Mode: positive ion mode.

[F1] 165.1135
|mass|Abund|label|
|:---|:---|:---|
|56.0502|15|C3H6N+|
|59.0611|27|C2H7N2+|
|66.0345|10|C4H4N+|
|70.0658|7|C4H8N+|
|81.0453|12|C4H5N2+|
|83.0244|16||
|83.0608|89|C4H7N2+|
|97.0764|12|C5H9N2+|
|107.0606|62|C6H7N2+|
|122.0714|26|C6H8N3+|
|123.0667|10|C5H7N4+|
|123.0793|11|C6H9N3+•|
|123.0916|15|C7H11N2+|
|124.0509|10||
|124.0870|97|C6H10N3+|
|138.1026|7|C7H12N3+|
|148.0868|67|C8H10N3+|
|165.1135|100|C8H13N4+ precursor|
-> The ion is C8H13N4+. Confidence 1.00. RT 578 s.

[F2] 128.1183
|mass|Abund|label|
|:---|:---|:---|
|58.0658|9|C3H8N+|
|59.0611|5|C2H7N2+|
|70.0657|53|C4H8N+|
|72.0815|3||
|82.0656|9|C5H8N+|
|85.0401|3||
|85.0765|12|C4H9N2+|
|86.0605|9||
|86.0968|5|C5H12N+|
|111.0919|100|C6H11N2+|
|128.1184|15|C6H14N3+ precursor|
-> Ion C6H14N3+, likely [M+H]+ of C6H13N3; structure open. Confidence 0.91. RT 575 s.
Chance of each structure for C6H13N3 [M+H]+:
  2-(2-methyl-4,5-dihydroimidazol-1-yl)ethanamine, CC1=NCCN1CCN: 23%
  (2-methyl-1,4,5,6-tetrahydropyrimidin-6-yl)methanamine, CC1=NCCC(CN)N1: 6%
  2,6-dimethyl-1,4,5,6-tetrahydropyrimidin-4-amine, CC1=NC(N)CC(C)N1: 4%
  something else: 67%

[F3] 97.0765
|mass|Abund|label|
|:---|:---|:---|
|54.0345|1|C3H4N+|
|56.0502|16|C3H6N+|
|57.0580|1||
|68.0501|1|C4H6N+|
|69.0454|2|C3H5N2+|
|70.0658|11|C4H8N+|
|80.0500|3|C5H6N+|
|82.0530|2||
|97.0764|100|C5H9N2+ precursor|
-> The ion is C5H9N2+. Confidence 1.00. RT 570 s.

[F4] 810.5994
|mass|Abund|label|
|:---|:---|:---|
|60.0815|6|C3H10N+|
|71.0735|4||
|86.0969|33|C5H12N+|
|98.9845|3||
|124.9999|21|C2H6O4P+|
|184.0732|100|C5H15NO4P+|
-> PC 38:4, C46H84NO8P, [M+H]+; phosphatidylcholine by its class-specific fragments. Sum composition; the individual chains are not resolved. RT 578 s.

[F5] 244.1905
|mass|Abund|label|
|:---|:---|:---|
|55.0550|10|C4H7+|
|57.0706|7|C4H9+|
|67.0548|7|C5H7+|
|69.0705|10|C5H9+|
|81.0705|13|C6H9+|
|83.0860|11|C6H11+|
|93.0704|4||
|95.0859|10|C7H11+|
|97.1016|9|C7H13+|
|100.0760|7|C5H10NO+|
|107.0854|7|C8H11+|
|121.1011|9|C9H13+|
|163.1479|9|C12H19+|
|180.1746|20|C12H22N+|
|198.1849|3||
|208.1693|7|C13H22NO+|
|226.1799|100|C13H24NO2+|
|226.2139|19||
-> Ion C13H26NO3+, likely [M+H]+ of C13H25NO3; structure open. Confidence 0.96. RT 571 s.
Chance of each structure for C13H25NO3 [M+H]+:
  13-amino-13-oxotridecanoic acid, NC(=O)CCCCCCCCCCCC(=O)O (in silico): 21%
  something else: 79%

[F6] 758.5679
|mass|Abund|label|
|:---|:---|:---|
|60.0814|6|C3H10N+|
|71.0735|4||
|86.0968|31|C5H12N+|
|98.9845|3||
|124.9999|22|C2H6O4P+|
|184.0732|100|C5H15NO4P+|
-> Fragments are those of a phosphatidylcholine. Mass fits PC 34:2, C42H80NO8P, as [M+H]+. Only the total of carbons and double bonds is known. RT 579 s.

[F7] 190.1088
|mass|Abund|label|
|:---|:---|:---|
|67.0298|14|C3H3N2+|
|80.0501|13|C5H6N+|
|81.0451|7|C4H5N2+|
|107.0609|11|C6H7N2+|
|108.0559|26|C5H6N3+|
|110.0714|10|C5H8N3+|
|111.0793|7||
|121.9662|9||
|122.0714|14|C6H8N3+|
|132.0554|8|C7H6N3+|
|148.0867|21|C8H10N3+|
|149.0231|10||
|149.0818|61|C7H9N4+|
|150.0897|11|C7H10N4+•|
|163.0977|10|C8H11N4+|
|172.0866|8||
|173.0820|20|C9H9N4+|
|190.1088|100|C9H12N5+ precursor|
-> The ion is C9H12N5+. Confidence 0.99. RT 580 s.

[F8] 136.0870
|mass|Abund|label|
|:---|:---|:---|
|54.0346|4|C3H4N+|
|67.0297|2|C3H3N2+|
|68.0501|13|C4H6N+|
|83.0608|2|C4H7N2+|
|91.0546|8||
|94.0656|4|C6H8N+|
|95.0608|24|C5H7N2+|
|96.0686|22||
|107.0731|3||
|108.0811|3||
|109.0109|11||
|109.0763|42|C6H9N2+|
|119.0603|6|C7H7N2+|
|121.0636|1||
|121.0886|5||
|136.0869|100|C7H10N3+ precursor|
-> The ion is C7H10N3+. Confidence 1.00. RT 574 s.

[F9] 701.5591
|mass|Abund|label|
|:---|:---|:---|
|60.0814|6|C3H10N+|
|86.0968|29|C5H12N+|
|124.9999|20|C2H6O4P+|
|184.0732|100|C5H15NO4P+|
-> Lipid: SM 34:2;O2 (C39H77N2O6P, [M+H]+). Sum composition; the individual chains are not resolved. RT 576 s.

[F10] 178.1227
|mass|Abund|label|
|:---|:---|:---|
|58.0658|32|C3H8N+|
|69.8920|5||
|88.0220|14||
|91.0546|44|C7H7+|
|95.0607|5||
|96.0564|5||
|109.0762|2||
|110.0715|9||
|119.0493|68|C8H7O+|
|136.0869|14||
|137.0820|13||
|161.0813|2||
|178.1224|100|C11H16NO+ precursor|
-> The ion is C11H16NO+. Confidence 1.00. RT 571 s.
Chance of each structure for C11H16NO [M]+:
  trimethyl(phenacyl)azanium, C[N+](C)(C)CC(=O)c1ccccc1: 45%
  (4-formylphenyl)methyl-trimethylazanium, C[N+](C)(C)Cc1ccc(C=O)cc1: 7%
  trimethyl-(2-oxo-1-phenylethyl)azanium, C[N+](C)(C)C(C=O)c1ccccc1: 4%
  something else: 44%

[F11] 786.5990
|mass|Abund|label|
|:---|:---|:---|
|60.0815|6|C3H10N+|
|71.0735|3||
|86.0968|31|C5H12N+|
|98.9845|3||
|124.9999|22|C2H6O4P+|
|184.0732|100|C5H15NO4P+|
-> PC 36:2, C44H84NO8P, [M+H]+; phosphatidylcholine by its class-specific fragments. Sum composition; the individual chains are not resolved. RT 581 s.

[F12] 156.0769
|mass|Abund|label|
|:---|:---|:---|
|56.0502|7|C3H6N+|
|58.0658|33|C3H8N+|
|59.0611|4|C2H7N2+|
|69.0453|22|C3H5N2+|
|69.0705|4|C5H9+|
|70.0656|6|C4H8N+|
|72.0813|5|C4H10N+|
|97.0764|6|C5H9N2+|
|98.0479|10||
|98.0968|12||
|110.0715|100|C5H8N3+|
|111.0918|7||
|112.0870|7|C5H10N3+|
|114.0663|7|C4H8N3O+|
|114.1028|5||
|139.0742|8||
|141.0529|4||
|156.0778|49|C6H10N3O2+ precursor|
-> Ion C6H10N3O2+, likely [M+H]+ of C6H9N3O2; structure open. Confidence 0.86. RT 576 s.
Chance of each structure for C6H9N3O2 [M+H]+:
  histidine, NC(Cc1c[nH]cn1)C(=O)O: 47%
  something else: 53%

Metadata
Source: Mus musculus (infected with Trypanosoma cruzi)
Instrument: Q Exactive
Preparation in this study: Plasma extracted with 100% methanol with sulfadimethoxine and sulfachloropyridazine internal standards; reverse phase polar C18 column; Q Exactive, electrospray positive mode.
Run details: health: chronic Chagas disease; method: polar C18, positive mode, Q Exactive; treatment: untreated; material: blood plasma; extract: methanol (100%); latitude and longitude as deposited: 35.19 N, 97.44 W
Dataset: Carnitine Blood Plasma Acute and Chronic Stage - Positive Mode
